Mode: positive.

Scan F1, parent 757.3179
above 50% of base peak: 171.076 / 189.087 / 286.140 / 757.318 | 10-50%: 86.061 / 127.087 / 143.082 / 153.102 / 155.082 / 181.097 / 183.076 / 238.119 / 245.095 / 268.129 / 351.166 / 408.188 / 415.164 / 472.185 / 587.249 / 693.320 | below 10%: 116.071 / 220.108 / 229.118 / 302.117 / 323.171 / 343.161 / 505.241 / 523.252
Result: Formula only (level 4): C30H52N4O16S, [M+H]+. RT 65 s.

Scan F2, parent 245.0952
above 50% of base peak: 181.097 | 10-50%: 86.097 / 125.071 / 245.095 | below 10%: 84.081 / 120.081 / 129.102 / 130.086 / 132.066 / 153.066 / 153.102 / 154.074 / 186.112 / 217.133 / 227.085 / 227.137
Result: Composition C10H17N2O3S+; not identified further. Class: Carboxylic acids and derivatives. (p = 1.00). RT 68 s.

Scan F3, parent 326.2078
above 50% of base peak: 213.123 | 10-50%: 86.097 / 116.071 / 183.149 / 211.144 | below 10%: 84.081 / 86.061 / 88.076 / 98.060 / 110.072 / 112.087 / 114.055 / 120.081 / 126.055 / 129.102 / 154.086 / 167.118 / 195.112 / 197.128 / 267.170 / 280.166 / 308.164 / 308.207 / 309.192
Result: C16H28N3O4+; most likely C16H27N3O4 as [M+H]+. No structure assigned. Class: Polypeptides. (p = 0.97). RT 65 s.
Ranked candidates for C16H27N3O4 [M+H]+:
Ile-Pro-Pro, CCC(C)C(N)C(=O)N1CCCC1C(=O)N1CCCC1C(=O)O 47%
Leu-Pro-Pro, CC(C)CC(N)C(=O)N1CCCC1C(=O)N1CCCC1C(=O)O 32%
not listed 21%

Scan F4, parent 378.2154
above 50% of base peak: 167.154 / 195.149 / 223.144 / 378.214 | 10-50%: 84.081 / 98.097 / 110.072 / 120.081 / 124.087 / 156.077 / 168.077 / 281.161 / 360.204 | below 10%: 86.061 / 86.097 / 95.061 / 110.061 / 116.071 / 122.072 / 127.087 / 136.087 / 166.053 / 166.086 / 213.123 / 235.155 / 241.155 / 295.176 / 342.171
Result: Composition C18H28N5O4+; not identified further. (p = 0.91). RT 66 s.

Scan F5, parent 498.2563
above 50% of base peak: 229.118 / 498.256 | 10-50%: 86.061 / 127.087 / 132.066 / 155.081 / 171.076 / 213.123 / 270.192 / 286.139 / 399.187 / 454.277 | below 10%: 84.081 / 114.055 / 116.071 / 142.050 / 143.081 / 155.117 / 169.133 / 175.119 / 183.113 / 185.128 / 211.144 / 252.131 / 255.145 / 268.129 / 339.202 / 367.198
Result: C22H36N5O8+; most likely C22H35N5O8 as [M+H]+. No structure assigned. (p = 0.98). RT 70 s.

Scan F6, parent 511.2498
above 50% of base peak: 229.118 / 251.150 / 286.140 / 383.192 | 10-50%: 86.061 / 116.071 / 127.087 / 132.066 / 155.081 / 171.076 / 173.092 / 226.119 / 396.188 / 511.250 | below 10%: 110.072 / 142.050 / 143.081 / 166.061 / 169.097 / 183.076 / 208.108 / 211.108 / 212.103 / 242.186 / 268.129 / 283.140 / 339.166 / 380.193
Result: C22H35N6O8+; most likely C22H34N6O8 as [M+H]+. No structure assigned. Class: Polypeptides. (p = 0.96). RT 58 s.

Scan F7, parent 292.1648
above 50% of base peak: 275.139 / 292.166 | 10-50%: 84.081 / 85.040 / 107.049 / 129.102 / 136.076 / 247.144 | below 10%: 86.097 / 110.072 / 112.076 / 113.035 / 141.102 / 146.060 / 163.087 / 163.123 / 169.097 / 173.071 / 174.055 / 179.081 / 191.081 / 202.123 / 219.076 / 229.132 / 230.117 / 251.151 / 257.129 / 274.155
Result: Composition C15H22N3O3+; not identified further. Class: Carboxylic acids and derivatives. (p = 0.99). RT 59 s.

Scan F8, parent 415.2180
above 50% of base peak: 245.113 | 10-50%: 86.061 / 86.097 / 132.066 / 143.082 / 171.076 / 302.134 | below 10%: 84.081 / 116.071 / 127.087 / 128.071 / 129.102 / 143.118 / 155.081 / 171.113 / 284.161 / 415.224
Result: C18H31N4O7+; most likely C18H30N4O7 as [M+H]+. No structure assigned. (p = 0.95). RT 61 s.
Ranked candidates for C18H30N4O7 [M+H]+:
CCC(C)C(N)C(=O)NCC(=O)N1CC(O)CC1C(=O)N1CC(O)CC1C(=O)O (in silico) 16%
not listed 84%

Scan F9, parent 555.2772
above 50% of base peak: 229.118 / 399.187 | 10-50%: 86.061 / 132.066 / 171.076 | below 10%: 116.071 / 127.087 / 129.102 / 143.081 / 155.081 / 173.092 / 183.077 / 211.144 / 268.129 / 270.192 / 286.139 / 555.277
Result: C24H39N6O9+; most likely C24H38N6O9 as [M+H]+. No structure assigned. (p = 0.98). RT 69 s.
Ranked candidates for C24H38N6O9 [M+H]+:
CC(C)C(NC(=O)CN)C(=O)N1CC(O)CC1C(=O)NCC(=O)N1CCCC1C(=O)N1CC(O)CC1C(=O)O (in silico) 13%
not listed 87%

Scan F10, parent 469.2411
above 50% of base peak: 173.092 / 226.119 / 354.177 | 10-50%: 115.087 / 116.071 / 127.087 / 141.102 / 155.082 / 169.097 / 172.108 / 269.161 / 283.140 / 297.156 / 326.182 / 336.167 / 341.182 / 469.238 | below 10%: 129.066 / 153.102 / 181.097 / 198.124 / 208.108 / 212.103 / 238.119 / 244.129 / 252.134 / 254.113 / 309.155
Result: C20H33N6O7+; most likely C20H32N6O7 as [M+H]+. No structure assigned. Class: Polypeptides. (p = 0.99). RT 67 s.
Ranked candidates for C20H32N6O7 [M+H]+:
CC(N)C(=O)NCC(=O)N1CCCC1C(=O)NC(C)C(=O)NCC(=O)N1CCCC1C(=O)O (in silico) 21%
not listed 79%

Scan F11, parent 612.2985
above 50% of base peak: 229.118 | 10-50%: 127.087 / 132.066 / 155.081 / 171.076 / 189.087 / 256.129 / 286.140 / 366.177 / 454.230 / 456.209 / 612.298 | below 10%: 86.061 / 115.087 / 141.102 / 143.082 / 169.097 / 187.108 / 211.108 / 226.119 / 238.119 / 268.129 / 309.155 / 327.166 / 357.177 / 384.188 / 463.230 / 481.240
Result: C26H42N7O10+; most likely C26H41N7O10 as [M+H]+. No structure assigned. (p = 0.98). RT 68 s.

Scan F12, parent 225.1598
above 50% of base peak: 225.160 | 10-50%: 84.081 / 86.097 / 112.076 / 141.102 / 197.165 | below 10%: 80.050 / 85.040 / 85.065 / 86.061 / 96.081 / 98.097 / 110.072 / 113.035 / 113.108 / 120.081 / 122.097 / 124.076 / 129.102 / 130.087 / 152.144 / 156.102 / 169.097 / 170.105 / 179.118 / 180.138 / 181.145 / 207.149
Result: Tentative composition C12H21N2O2+. May be an in-source fragment. (p = 0.80). RT 62 s.

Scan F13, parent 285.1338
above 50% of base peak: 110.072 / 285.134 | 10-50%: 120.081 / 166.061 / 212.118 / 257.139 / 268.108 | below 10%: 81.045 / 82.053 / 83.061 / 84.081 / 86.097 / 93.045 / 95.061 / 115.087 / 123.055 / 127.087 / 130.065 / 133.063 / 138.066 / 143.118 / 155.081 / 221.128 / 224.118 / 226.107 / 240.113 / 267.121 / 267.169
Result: Composition C15H17N4O2+; not identified further. Class: Carboxylic acids and derivatives. (p = 1.00). RT 67 s.

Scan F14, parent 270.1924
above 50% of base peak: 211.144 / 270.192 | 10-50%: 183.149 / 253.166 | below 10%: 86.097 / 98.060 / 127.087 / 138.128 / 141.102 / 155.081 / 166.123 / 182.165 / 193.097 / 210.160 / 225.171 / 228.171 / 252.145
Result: C12H24N5O2+; most likely C12H23N5O2 as [M+H]+. No structure assigned. Class: Carboxylic acids and derivatives. (p = 0.97). RT 58 s.
Ranked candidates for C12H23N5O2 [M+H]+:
cyclo(L-Leu-Arg), CC(C)CC1NC(=O)C(CCCNC(=N)N)NC1=O 44%
CCC(C)C1NC(=O)C(CCCNC(=N)N)NC1=O (in silico) 7%
not listed 49%

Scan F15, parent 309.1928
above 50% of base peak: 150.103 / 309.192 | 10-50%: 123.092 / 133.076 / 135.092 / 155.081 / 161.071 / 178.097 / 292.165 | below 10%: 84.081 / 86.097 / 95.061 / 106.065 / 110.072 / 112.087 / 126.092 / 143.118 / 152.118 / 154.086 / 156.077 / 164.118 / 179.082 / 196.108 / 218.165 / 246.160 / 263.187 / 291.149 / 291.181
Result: C15H25N4O3+; most likely C15H24N4O3 as [M+H]+. No structure assigned. Class: Carboxylic acids and derivatives. (p = 0.84). RT 57 s.

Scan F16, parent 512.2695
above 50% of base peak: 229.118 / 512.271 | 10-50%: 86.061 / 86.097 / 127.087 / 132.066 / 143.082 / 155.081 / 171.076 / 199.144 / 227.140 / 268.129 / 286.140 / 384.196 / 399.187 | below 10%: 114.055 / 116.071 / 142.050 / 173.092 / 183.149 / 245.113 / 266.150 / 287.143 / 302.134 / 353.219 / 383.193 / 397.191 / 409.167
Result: C23H38N5O8+; most likely C23H37N5O8 as [M+H]+. No structure assigned. (p = 0.98). RT 70 s.

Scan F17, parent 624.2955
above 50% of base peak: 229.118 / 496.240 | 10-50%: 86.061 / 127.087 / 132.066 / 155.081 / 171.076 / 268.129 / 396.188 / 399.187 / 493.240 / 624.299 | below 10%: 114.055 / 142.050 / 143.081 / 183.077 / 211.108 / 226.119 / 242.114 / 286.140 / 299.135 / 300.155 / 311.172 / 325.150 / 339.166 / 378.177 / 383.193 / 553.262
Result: C27H42N7O10+; most likely C27H41N7O10 as [M+H]+. No structure assigned. (p = 0.97). RT 65 s.

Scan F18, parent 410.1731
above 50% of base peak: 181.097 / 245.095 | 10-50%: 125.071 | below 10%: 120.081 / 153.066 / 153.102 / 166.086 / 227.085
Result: C19H28N3O5S+; most likely C19H27N3O5S as [M+H]+. No structure assigned. Class: Polypeptides. (p = 0.97). RT 67 s.
Ranked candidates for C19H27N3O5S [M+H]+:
CS(=O)CCC(NC(=O)C1CCCN1)C(=O)NC(Cc1ccccc1)C(=O)O (in silico) 15%
CS(=O)CCC(N)C(=O)N1CCCC1C(=O)NC(Cc1ccccc1)C(=O)O (in silico) 5%
not listed 80%

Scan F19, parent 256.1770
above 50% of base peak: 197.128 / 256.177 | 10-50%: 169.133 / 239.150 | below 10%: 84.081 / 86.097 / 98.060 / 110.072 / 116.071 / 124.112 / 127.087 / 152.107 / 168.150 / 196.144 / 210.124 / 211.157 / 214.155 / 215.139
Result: C11H22N5O2+; most likely C11H21N5O2 as [M+H]+. No structure assigned. Class: Carboxylic acids and derivatives. (p = 0.97). RT 64 s.
Ranked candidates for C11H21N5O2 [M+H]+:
CC(C)C1NC(=O)C(CCCNC(=N)N)NC1=O (in silico) 18%
not listed 82%

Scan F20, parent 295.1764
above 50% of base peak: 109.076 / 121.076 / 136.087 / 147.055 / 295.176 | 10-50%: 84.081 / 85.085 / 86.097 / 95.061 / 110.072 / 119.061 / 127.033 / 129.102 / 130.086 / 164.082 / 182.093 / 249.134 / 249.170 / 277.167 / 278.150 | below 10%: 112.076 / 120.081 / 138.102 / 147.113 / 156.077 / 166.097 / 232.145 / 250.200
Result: C14H23N4O3+; most likely C14H22N4O3 as [M+H]+. No structure assigned. Class: Carboxylic acids and derivatives. (p = 0.92). RT 59 s.

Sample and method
Species: Alteromonas
MS platform: Q Exactive
Preparation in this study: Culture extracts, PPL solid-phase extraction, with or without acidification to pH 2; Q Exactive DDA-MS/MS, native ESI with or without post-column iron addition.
Genotype: wild type
Medium: iron-supplemented medium
Extract: PPL SPE, not acidified
Dataset: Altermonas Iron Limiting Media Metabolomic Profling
